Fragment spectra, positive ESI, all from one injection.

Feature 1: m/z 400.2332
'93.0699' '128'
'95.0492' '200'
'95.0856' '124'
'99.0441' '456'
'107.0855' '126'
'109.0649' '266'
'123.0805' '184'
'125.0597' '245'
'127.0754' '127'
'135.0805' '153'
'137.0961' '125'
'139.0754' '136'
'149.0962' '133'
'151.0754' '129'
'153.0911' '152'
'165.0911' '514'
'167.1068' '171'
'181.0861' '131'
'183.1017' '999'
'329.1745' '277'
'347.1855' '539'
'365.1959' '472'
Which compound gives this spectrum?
Likely formula C20H30O7 ([M+NH4]+, ion C20H34NO7+). Confidence 0.98. It comes off at 5.9 min.
Peaks: 93.0699 = C7H9+; 95.0492 = C6H7O+; 95.0856 = C7H11+; 99.0441 = C5H7O2+; 107.0855 = C8H11+; 109.0649 = C7H9O+; 151.0754 = C9H11O2+; 181.0861 = C10H13O3+; 183.1017 = C10H15O3+; 329.1745 = C20H25O4+; 347.1855 = C20H27O5+; 365.1959 = C20H29O6+

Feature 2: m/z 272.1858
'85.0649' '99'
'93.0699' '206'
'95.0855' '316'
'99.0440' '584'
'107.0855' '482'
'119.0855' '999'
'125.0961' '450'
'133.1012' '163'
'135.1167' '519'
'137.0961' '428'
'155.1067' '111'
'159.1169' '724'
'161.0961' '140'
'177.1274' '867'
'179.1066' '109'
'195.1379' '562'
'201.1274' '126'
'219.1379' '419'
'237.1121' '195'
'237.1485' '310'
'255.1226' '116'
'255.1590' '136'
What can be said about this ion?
Ion formula C14H26NO4+; adduct and structure open. Confidence 1.00. It comes off at 5.9 min.
Peaks: 85.0649 = C5H9O+; 93.0699 = C7H9+; 95.0855 = C7H11+; 99.0440 = C5H7O2+; 107.0855 = C8H11+; 119.0855 = C9H11+; 135.1167 = C10H15+; 155.1067 = C9H15O2+; 159.1169 = C12H15+; 161.0961 = C11H13O+; 177.1274 = C12H17O+; 179.1066 = C11H15O2+; 195.1379 = C12H19O2+; 201.1274 = C14H17O+; 219.1379 = C14H19O2+; 237.1485 = C14H21O3+; 255.1590 = C14H23O4+

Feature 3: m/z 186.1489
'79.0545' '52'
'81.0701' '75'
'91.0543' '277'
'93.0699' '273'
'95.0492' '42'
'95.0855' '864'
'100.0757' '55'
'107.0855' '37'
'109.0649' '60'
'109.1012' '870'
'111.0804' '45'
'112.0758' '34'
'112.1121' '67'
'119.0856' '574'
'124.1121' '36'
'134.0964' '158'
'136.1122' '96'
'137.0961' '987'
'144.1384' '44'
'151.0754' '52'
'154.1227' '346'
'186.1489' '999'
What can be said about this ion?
Ion formula C10H20NO2+; adduct and structure open. Confidence 1.00. It comes off at 5.9 min.
Peaks: 79.0545 = C6H7+; 81.0701 = C6H9+; 91.0543 = C7H7+; 93.0699 = C7H9+; 95.0492 = C6H7O+; 95.0855 = C7H11+; 100.0757 = C5H10NO+; 109.0649 = C7H9O+; 109.1012 = C8H13+; 111.0804 = C7H11O+; 112.1121 = C7H14N+; 119.0856 = C9H11+; 134.0964 = C9H12N+; 136.1122 = C9H14N+; 144.1384 = C8H18NO+; 154.1227 = C9H16NO+; 186.1489 = precursor

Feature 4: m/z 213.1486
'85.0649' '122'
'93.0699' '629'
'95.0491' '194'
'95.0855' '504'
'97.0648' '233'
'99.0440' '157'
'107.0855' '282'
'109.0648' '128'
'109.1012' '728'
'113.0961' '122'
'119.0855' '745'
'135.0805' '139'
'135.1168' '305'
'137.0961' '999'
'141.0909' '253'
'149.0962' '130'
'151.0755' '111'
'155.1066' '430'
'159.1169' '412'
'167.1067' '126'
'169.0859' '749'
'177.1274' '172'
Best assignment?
Ion formula C12H21O3+; adduct and structure open. Confidence 1.00. It comes off at 5.9 min.
Peaks: 85.0649 = C5H9O+; 93.0699 = C7H9+; 95.0491 = C6H7O+; 95.0855 = C7H11+; 97.0648 = C6H9O+; 99.0440 = C5H7O2+; 107.0855 = C8H11+; 109.0648 = C7H9O+; 109.1012 = C8H13+; 113.0961 = C7H13O+; 119.0855 = C9H11+; 135.1168 = C10H15+; 141.0909 = C8H13O2+; 151.0755 = C9H11O2+; 155.1066 = C9H15O2+; 159.1169 = C12H15+; 169.0859 = C9H13O3+; 177.1274 = C12H17O+

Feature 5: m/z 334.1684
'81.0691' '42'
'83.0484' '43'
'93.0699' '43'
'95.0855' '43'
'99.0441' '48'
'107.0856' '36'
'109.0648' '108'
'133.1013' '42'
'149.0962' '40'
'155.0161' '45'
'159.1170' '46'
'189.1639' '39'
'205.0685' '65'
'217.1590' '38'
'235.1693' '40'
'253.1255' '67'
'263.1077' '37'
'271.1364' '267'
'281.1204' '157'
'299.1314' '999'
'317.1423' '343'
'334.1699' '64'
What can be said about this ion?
Likely formula C15H24O5S ([M+NH4]+, ion C15H28NO5S+). Confidence 0.97. It comes off at 5.9 min.
Peaks: 81.0691 = C6H9+; 83.0484 = C5H7O+; 93.0699 = C7H9+; 95.0855 = C7H11+; 99.0441 = C5H7O2+; 109.0648 = C7H9O+; 155.0161 = C7H7O2S+; 159.1170 = C12H15+; 205.0685 = C12H13OS+; 253.1255 = C14H21O2S+; 271.1364 = C14H23O3S+; 281.1204 = C15H21O3S+; 299.1314 = C15H23O4S+; 317.1423 = C15H25O5S+; 334.1699 = precursor

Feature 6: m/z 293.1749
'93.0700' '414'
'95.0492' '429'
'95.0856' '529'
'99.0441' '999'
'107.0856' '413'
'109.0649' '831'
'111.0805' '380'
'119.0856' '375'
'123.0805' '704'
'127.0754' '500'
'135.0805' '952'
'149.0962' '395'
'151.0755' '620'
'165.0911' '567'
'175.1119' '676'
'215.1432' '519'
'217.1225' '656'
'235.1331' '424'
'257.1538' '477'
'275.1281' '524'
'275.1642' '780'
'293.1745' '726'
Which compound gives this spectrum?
Ion formula C17H25O4+; adduct and structure open. Confidence 1.00. It comes off at 6.0 min.
Peaks: 93.0700 = C7H9+; 95.0492 = C6H7O+; 95.0856 = C7H11+; 99.0441 = C5H7O2+; 107.0856 = C8H11+; 109.0649 = C7H9O+; 111.0805 = C7H11O+; 119.0856 = C9H11+; 151.0755 = C9H11O2+; 175.1119 = C12H15O+; 215.1432 = C15H19O+; 217.1225 = C14H17O2+; 235.1331 = C14H19O3+; 257.1538 = C17H21O2+; 275.1642 = C17H23O3+; 293.1745 = precursor

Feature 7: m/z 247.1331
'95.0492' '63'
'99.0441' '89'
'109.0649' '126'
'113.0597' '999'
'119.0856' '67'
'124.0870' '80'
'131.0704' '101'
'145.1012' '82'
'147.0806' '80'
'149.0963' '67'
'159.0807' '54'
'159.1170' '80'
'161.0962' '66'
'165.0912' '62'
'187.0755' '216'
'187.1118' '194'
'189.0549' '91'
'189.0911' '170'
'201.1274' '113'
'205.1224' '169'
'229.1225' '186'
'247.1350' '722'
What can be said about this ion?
Not annotated. It comes off at 6.0 min.

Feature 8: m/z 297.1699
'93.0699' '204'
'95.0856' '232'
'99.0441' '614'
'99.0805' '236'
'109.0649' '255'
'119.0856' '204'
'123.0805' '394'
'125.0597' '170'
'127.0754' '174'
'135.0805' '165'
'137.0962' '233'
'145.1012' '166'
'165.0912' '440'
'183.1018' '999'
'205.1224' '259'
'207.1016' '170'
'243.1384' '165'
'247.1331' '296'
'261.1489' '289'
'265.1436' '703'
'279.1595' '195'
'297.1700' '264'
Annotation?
Ion formula C16H25O5+; adduct and structure open. Confidence 0.99. It comes off at 6.0 min.
Peaks: 93.0699 = C7H9+; 95.0856 = C7H11+; 99.0441 = C5H7O2+; 99.0805 = C6H11O+; 109.0649 = C7H9O+; 119.0856 = C9H11+; 183.1018 = C10H15O3+; 205.1224 = C13H17O2+; 207.1016 = C12H15O3+; 243.1384 = C16H19O2+; 247.1331 = C15H19O3+; 261.1489 = C16H21O3+; 265.1436 = C15H21O4+; 279.1595 = C16H23O4+; 297.1700 = precursor

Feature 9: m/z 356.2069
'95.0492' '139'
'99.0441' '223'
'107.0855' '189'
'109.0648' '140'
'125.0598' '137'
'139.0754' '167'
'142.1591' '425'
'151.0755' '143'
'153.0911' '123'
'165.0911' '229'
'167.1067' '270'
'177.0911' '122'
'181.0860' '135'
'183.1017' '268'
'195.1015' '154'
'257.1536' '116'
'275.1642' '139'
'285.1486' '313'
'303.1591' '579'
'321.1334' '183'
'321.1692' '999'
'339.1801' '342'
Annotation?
Ion formula C18H30NO6+; adduct and structure open. Confidence 1.00. It comes off at 6.0 min.
Peaks: 95.0492 = C6H7O+; 99.0441 = C5H7O2+; 107.0855 = C8H11+; 109.0648 = C7H9O+; 151.0755 = C9H11O2+; 177.0911 = C11H13O2+; 181.0860 = C10H13O3+; 183.1017 = C10H15O3+; 195.1015 = C11H15O3+; 257.1536 = C17H21O2+; 275.1642 = C17H23O3+; 285.1486 = C18H21O3+; 303.1591 = C18H23O4+; 321.1692 = C18H25O5+; 339.1801 = C18H27O6+

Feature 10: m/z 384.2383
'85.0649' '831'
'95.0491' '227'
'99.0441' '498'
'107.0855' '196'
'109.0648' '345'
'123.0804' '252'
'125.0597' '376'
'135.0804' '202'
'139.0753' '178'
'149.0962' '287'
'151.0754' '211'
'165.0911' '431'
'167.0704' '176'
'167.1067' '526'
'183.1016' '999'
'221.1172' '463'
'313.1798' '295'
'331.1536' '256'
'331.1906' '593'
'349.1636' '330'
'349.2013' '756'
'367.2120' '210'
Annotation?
Likely formula C20H30O6 ([M+NH4]+, ion C20H34NO6+). Confidence 0.94. It comes off at 6.1 min.
Peaks: 85.0649 = C5H9O+; 95.0491 = C6H7O+; 99.0441 = C5H7O2+; 107.0855 = C8H11+; 109.0648 = C7H9O+; 151.0754 = C9H11O2+; 167.0704 = C9H11O3+; 183.1016 = C10H15O3+; 221.1172 = C13H17O3+; 313.1798 = C20H25O3+; 331.1906 = C20H27O4+; 349.2013 = C20H29O5+; 367.2120 = C20H31O6+

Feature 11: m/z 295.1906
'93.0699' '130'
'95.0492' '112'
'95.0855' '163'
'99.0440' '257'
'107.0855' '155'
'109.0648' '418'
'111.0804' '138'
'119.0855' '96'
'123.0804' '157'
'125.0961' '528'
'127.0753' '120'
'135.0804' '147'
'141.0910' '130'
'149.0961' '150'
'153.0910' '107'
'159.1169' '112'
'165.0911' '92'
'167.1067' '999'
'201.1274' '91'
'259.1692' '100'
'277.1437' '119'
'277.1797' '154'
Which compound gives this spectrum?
Likely formula C17H26O4 ([M+H]+, ion C17H27O4+). Confidence 0.85. It comes off at 6.1 min.
Peaks: 93.0699 = C7H9+; 95.0492 = C6H7O+; 95.0855 = C7H11+; 99.0440 = C5H7O2+; 107.0855 = C8H11+; 109.0648 = C7H9O+; 111.0804 = C7H11O+; 119.0855 = C9H11+; 141.0910 = C8H13O2+; 159.1169 = C12H15+; 201.1274 = C14H17O+; 259.1692 = C17H23O2+; 277.1797 = C17H25O3+

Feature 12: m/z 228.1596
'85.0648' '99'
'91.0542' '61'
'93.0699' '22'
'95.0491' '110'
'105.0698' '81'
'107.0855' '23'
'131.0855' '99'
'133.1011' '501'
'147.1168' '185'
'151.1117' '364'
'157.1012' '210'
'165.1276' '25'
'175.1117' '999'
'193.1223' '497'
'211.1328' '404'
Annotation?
Level 3: related to the [M+NH4]+ ion of Isolactarorufin, CC1(C)CC2C(C1)C(C)(O)C13CC1(COC3=O)C2O, with -C3H4O (-56.0262 Da). That gives C12H18O3 ([M+NH4]+). The scaffold is a hypothesis. It comes off at 6.1 min.
Peaks: 91.0542 = C7H7+; 93.0699 = C7H9+; 95.0491 = C6H7O+; 105.0698 = C8H9+; 107.0855 = C8H11+; 131.0855 = C10H11+; 147.1168 = C11H15+; 157.1012 = C12H13+; 165.1276 = C11H17O+; 175.1117 = C12H15O+; 193.1223 = C12H17O2+; 211.1328 = C12H19O3+

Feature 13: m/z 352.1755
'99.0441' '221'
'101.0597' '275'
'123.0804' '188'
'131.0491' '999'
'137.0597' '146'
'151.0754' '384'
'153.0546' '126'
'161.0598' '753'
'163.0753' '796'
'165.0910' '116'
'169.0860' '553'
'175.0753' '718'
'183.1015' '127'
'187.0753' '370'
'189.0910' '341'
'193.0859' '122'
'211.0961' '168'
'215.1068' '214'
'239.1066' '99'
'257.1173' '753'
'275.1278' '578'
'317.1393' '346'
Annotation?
Ion formula C18H26NO6+; adduct and structure open. Confidence 1.00. It comes off at 6.1 min.
Peaks: 99.0441 = C5H7O2+; 101.0597 = C5H9O2+; 131.0491 = C9H7O+; 137.0597 = C8H9O2+; 151.0754 = C9H11O2+; 153.0546 = C8H9O3+; 161.0598 = C10H9O2+; 163.0753 = C10H11O2+; 169.0860 = C9H13O3+; 175.0753 = C11H11O2+; 183.1015 = C10H15O3+; 187.0753 = C12H11O2+; 189.0910 = C12H13O2+; 193.0859 = C11H13O3+; 211.0961 = C11H15O4+; 215.1068 = C14H15O2+; 239.1066 = C16H15O2+; 257.1173 = C16H17O3+; 275.1278 = C16H19O4+; 317.1393 = C18H21O5+

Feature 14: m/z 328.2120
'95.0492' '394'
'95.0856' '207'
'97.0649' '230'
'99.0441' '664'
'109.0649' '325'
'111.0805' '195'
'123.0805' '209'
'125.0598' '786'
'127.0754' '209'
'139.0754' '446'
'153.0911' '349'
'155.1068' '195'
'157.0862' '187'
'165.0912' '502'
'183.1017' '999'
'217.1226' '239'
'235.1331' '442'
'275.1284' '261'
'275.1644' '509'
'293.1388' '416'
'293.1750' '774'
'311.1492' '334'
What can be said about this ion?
Likely formula C17H26O5 ([M+NH4]+, ion C17H30NO5+). Confidence 0.98. It comes off at 6.1 min.
Peaks: 95.0492 = C6H7O+; 95.0856 = C7H11+; 97.0649 = C6H9O+; 99.0441 = C5H7O2+; 109.0649 = C7H9O+; 111.0805 = C7H11O+; 155.1068 = C9H15O2+; 157.0862 = C8H13O3+; 183.1017 = C10H15O3+; 217.1226 = C14H17O2+; 235.1331 = C14H19O3+; 275.1644 = C17H23O3+; 293.1750 = C17H25O4+

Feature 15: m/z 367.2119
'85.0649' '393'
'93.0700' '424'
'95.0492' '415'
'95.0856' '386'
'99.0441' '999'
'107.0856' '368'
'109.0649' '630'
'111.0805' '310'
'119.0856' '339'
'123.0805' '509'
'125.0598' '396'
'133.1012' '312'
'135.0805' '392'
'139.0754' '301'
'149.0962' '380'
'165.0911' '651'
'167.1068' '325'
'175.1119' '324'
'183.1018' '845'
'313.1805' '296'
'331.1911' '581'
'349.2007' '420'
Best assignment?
Ion formula C20H31O6+; adduct and structure open. This ion alone may not settle the call. Confidence 0.97. It comes off at 6.1 min.
Peaks: 85.0649 = C5H9O+; 93.0700 = C7H9+; 95.0492 = C6H7O+; 95.0856 = C7H11+; 99.0441 = C5H7O2+; 107.0856 = C8H11+; 109.0649 = C7H9O+; 111.0805 = C7H11O+; 119.0856 = C9H11+; 175.1119 = C12H15O+; 183.1018 = C10H15O3+; 313.1805 = C20H25O3+; 331.1911 = C20H27O4+; 349.2007 = C20H29O5+

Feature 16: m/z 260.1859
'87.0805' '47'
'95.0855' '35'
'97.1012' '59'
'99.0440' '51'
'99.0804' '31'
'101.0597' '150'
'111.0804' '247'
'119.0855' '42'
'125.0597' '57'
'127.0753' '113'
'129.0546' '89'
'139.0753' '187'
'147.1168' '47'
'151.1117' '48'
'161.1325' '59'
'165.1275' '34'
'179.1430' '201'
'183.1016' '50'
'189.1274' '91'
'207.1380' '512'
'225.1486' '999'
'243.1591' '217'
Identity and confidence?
Likely formula C13H22O4 ([M+NH4]+, ion C13H26NO4+). Confidence 0.99. It comes off at 6.1 min.
Peaks: 87.0805 = C5H11O+; 97.1012 = C7H13+; 99.0440 = C5H7O2+; 101.0597 = C5H9O2+; 111.0804 = C7H11O+; 119.0855 = C9H11+; 129.0546 = C6H9O3+; 147.1168 = C11H15+; 151.1117 = C10H15O+; 161.1325 = C12H17+; 179.1430 = C12H19O+; 183.1016 = C10H15O3+; 189.1274 = C13H17O+; 207.1380 = C13H19O2+; 225.1486 = C13H21O3+; 243.1591 = C13H23O4+

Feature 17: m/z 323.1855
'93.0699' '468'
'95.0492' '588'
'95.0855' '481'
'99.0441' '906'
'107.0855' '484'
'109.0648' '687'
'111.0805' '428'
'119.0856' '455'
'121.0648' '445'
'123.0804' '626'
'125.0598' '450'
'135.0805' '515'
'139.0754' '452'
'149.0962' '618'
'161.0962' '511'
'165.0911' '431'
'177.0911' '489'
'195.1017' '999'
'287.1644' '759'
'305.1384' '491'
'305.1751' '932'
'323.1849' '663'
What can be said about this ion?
Ion formula C18H27O5+; adduct and structure open. Confidence 0.98. It comes off at 6.1 min.
Peaks: 93.0699 = C7H9+; 95.0492 = C6H7O+; 95.0855 = C7H11+; 99.0441 = C5H7O2+; 107.0855 = C8H11+; 109.0648 = C7H9O+; 111.0805 = C7H11O+; 119.0856 = C9H11+; 161.0962 = C11H13O+; 177.0911 = C11H13O2+; 195.1017 = C11H15O3+; 287.1644 = C18H23O3+; 305.1751 = C18H25O4+; 323.1849 = precursor

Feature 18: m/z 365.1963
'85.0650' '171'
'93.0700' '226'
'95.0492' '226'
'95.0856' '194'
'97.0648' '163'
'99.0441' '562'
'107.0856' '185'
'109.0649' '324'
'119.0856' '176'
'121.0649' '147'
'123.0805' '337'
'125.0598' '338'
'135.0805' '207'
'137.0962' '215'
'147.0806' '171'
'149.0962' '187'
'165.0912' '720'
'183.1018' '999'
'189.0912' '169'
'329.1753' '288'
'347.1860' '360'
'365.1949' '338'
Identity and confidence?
Ion formula C20H29O6+; adduct and structure open. Confidence 0.99. It comes off at 6.1 min.
Peaks: 85.0650 = C5H9O+; 93.0700 = C7H9+; 95.0492 = C6H7O+; 95.0856 = C7H11+; 97.0648 = C6H9O+; 99.0441 = C5H7O2+; 107.0856 = C8H11+; 109.0649 = C7H9O+; 119.0856 = C9H11+; 147.0806 = C10H11O+; 183.1018 = C10H15O3+; 189.0912 = C12H13O2+; 329.1753 = C20H25O4+; 347.1860 = C20H27O5+; 365.1949 = precursor

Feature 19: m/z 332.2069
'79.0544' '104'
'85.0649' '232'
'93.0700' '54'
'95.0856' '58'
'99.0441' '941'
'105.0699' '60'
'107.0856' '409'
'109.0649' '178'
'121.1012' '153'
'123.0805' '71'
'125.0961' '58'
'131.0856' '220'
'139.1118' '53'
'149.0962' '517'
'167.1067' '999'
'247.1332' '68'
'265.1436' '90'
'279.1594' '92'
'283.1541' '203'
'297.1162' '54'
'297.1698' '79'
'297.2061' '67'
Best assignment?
Ion formula C16H30NO6+; adduct and structure open. Confidence 1.00. It comes off at 6.1 min.
Peaks: 79.0544 = C6H7+; 85.0649 = C5H9O+; 93.0700 = C7H9+; 95.0856 = C7H11+; 99.0441 = C5H7O2+; 105.0699 = C8H9+; 107.0856 = C8H11+; 109.0649 = C7H9O+; 131.0856 = C10H11+; 139.1118 = C9H15O+; 247.1332 = C15H19O3+; 265.1436 = C15H21O4+; 279.1594 = C16H23O4+; 283.1541 = C15H23O5+; 297.1698 = C16H25O5+

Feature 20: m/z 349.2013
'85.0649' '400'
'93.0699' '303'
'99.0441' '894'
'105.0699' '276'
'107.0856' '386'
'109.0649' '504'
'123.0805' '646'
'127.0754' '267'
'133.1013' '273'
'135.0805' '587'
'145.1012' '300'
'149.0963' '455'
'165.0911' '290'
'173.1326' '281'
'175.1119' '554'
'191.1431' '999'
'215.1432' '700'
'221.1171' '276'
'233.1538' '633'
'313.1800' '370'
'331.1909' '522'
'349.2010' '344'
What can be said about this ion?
Ion formula C20H29O5+; adduct and structure open. Confidence 1.00. It comes off at 6.2 min.
Peaks: 85.0649 = C5H9O+; 93.0699 = C7H9+; 99.0441 = C5H7O2+; 105.0699 = C8H9+; 107.0856 = C8H11+; 109.0649 = C7H9O+; 173.1326 = C13H17+; 175.1119 = C12H15O+; 191.1431 = C13H19O+; 215.1432 = C15H19O+; 221.1171 = C13H17O3+; 233.1538 = C15H21O2+; 313.1800 = C20H25O3+; 331.1909 = C20H27O4+; 349.2010 = precursor

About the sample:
Source given for the study: environmental samples
Acquired on: Q Exactive
Study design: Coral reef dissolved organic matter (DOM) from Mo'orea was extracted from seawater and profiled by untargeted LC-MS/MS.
Setting: coral reef, Mo'orea
Method: Q Exactive LC-MS/MS, PPL extract
Material: seawater DOM (PPL extract)
Data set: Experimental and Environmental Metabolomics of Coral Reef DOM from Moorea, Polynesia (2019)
